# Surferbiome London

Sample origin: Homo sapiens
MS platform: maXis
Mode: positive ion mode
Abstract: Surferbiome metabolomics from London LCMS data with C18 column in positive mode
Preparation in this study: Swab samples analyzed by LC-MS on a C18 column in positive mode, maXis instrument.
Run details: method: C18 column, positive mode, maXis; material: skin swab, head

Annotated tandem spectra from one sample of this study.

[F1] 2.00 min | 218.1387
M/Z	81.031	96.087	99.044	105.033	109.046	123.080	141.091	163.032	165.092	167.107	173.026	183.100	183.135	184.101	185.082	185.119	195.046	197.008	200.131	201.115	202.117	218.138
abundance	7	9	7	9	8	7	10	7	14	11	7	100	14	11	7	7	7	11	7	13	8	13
ion	-	-	C5H7O2+	C7H5O+	-	C8H11O+ (C2H9NO3 lost)	C8H13O2+ (C2H7NO2 lost)	-	-	-	-	C10H15O3+ (H2O + NH3 lost)	-	-	-	-	-	-	-	-	-	precursor
Call: Ion formula C10H20NO4+; adduct and structure open. (p = 1.00)

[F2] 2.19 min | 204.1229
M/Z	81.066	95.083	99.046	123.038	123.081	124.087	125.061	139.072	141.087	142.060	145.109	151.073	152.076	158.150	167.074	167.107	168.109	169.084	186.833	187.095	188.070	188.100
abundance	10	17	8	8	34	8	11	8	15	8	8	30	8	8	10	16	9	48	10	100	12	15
ion	-	-	-	-	C8H11O+ (CH7NO3 lost)	-	-	-	-	-	-	-	-	-	-	-	-	C9H13O3+ (H2O + NH3 lost)	-	C9H15O4+ (NH3 lost)	-	-
Call: Ion formula C9H18NO4+; adduct and structure open. (p = 0.97)

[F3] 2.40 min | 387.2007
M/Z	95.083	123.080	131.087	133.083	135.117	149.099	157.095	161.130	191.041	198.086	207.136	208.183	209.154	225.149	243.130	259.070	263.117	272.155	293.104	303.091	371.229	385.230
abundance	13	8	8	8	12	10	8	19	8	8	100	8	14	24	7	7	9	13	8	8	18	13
ion	-	C8H11O+	-	-	-	-	-	-	-	-	C13H19O2+	-	-	C13H21O3+	-	-	-	-	-	-	-	-
Call: Ion formula C19H31O8+; adduct and structure open. (p = 0.94).
Chance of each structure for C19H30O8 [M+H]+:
- Macarangioside D, CC(C=CC1C(CO)=CC(=O)CC1(C)C)OC1OC(CO)C(O)C(O)C1O (18%)
- Apocynoside I, CC(O)C=CC1C(COC2OC(CO)C(O)C(O)C2O)=CC(=O)CC1(C)C (7%)
- something else (75%)

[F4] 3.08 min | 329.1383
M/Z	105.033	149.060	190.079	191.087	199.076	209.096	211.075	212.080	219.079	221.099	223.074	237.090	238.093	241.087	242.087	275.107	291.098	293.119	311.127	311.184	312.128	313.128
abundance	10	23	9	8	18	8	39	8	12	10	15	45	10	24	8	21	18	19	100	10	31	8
ion	C7H5O+	C9H9O2+	-	-	C13H11O2+	C15H13O+	C14H11O2+	-	C16H11O+	-	C15H11O2+	C16H13O2+ (C3H8O3 lost)	-	-	-	C19H15O2+ (3 H2O lost)	-	-	C19H19O4+ (H2O lost)	-	-	-
Call: C19H21O5+; most likely C19H20O5 as [M+H]+. No structure assigned. (p = 0.92)

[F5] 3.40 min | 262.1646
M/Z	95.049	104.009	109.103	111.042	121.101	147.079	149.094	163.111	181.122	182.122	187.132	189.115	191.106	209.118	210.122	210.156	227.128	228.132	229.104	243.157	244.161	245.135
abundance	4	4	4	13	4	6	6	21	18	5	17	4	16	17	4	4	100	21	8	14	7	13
ion	-	-	-	-	-	-	-	C11H15O+ (CH9NO4 lost)	C11H17O2+ (CH7NO3 lost)	-	C10H19O3+ (C2H5NO2 lost)	-	C12H15O2+ (H9NO3 lost)	-	-	-	C12H19O4+ (H2O + NH3 lost)	-	-	-	-	-
Call: Ion formula C12H24NO5+; adduct and structure open. (p = 0.96)

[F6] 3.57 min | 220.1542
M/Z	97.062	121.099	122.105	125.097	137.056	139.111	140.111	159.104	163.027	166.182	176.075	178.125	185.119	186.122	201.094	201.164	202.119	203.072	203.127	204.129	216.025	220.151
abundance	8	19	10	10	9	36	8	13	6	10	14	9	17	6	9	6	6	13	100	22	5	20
ion	-	-	-	-	-	C9H15O+ (CH7NO3 lost)	-	-	-	-	-	-	-	-	-	-	-	-	C10H19O4+ (NH3 lost)	-	-	precursor
Call: Ion formula C10H22NO4+; adduct and structure open. (p = 0.99)

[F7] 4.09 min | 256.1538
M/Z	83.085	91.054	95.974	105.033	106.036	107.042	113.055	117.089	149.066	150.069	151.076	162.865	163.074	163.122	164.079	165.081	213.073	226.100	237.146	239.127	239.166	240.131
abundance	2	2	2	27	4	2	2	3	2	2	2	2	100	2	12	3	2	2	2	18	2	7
ion	-	-	-	C7H5O+	-	-	-	-	-	-	-	-	C10H11O2+ (C3H11NO2 lost)	-	-	-	-	-	-	C13H19O4+ (NH3 lost)	-	-
Call: C13H22NO4+; most likely C13H18O4 as [M+NH4]+. No structure assigned. (p = 0.94).
Chance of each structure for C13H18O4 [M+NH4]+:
- 1-(2-hydroxypropoxy)propan-2-yl benzoate, CC(O)COCC(C)OC(=O)c1ccccc1 (28%)
- 1-(1-hydroxypropan-2-yloxy)propan-2-yl benzoate, CC(CO)OCC(C)OC(=O)c1ccccc1 (9%)
- 2-(2-hydroxypropoxy)propyl benzoate, CC(O)COC(C)COC(=O)c1ccccc1 (7%)
- 2-(1-hydroxypropan-2-yloxy)propyl benzoate, CC(CO)OC(C)COC(=O)c1ccccc1 (3%)
- something else (53%)

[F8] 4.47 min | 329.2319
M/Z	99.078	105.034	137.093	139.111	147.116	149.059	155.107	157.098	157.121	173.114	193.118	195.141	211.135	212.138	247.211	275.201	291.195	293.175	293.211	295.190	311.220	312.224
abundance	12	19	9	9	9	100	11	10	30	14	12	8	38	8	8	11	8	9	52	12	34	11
ion	-	C7H5O+	-	C9H15O+	C11H15+	C9H9O2+	-	-	-	-	-	-	-	-	-	C18H27O2+ (3 H2O lost)	-	-	C18H29O3+ (2 H2O lost)	C17H27O4+ (CH6O lost)	C18H31O4+ (H2O lost)	-
Call: Ion formula C18H33O5+; adduct and structure open. (p = 0.98)

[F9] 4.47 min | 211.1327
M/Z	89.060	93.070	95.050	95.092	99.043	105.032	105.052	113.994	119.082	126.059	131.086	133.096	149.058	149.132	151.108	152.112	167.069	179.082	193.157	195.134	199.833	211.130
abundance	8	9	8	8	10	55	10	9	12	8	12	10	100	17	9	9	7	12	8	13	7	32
ion	-	C7H9+	C6H7O+	-	C5H7O2+	-	-	-	-	-	-	-	C9H9O2+ (C3H10O lost)	C11H17+ (CH2O3 lost)	-	-	C9H11O3+ (C3H8 lost)	-	-	-	-	precursor
Call: Ion formula C12H19O3+; adduct and structure open. (p = 0.93)

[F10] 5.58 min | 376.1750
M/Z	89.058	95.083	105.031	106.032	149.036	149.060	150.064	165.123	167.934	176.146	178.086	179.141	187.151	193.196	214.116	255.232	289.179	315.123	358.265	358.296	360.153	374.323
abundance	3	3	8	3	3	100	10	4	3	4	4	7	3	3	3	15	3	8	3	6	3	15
ion	-	-	-	-	-	C9H9O2+	-	-	-	-	-	-	-	-	-	-	-	C18H19O5+ (C2H7NO lost)	-	-	-	-
Call: Ion formula C20H26NO6+; adduct and structure open. (p = 0.94).
Chance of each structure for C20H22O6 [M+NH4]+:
- Triethylene glycol dibenzoate, O=C(OCCOCCOCCOC(=O)c1ccccc1)c1ccccc1 (19%)
- something else (81%)

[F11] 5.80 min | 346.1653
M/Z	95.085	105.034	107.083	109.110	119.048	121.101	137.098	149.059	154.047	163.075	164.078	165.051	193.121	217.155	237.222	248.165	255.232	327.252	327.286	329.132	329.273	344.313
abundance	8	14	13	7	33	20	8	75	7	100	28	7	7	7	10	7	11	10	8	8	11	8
ion	C7H11+	C7H5O+	-	-	C8H7O+	C9H13+	-	C9H9O2+	-	C10H11O2+	-	-	C12H17O2+	-	-	C15H22NO2+ (C4H2O3 lost)	-	-	-	-	-	-
Call: Ion formula C19H24NO5+; adduct and structure open. (p = 0.97)
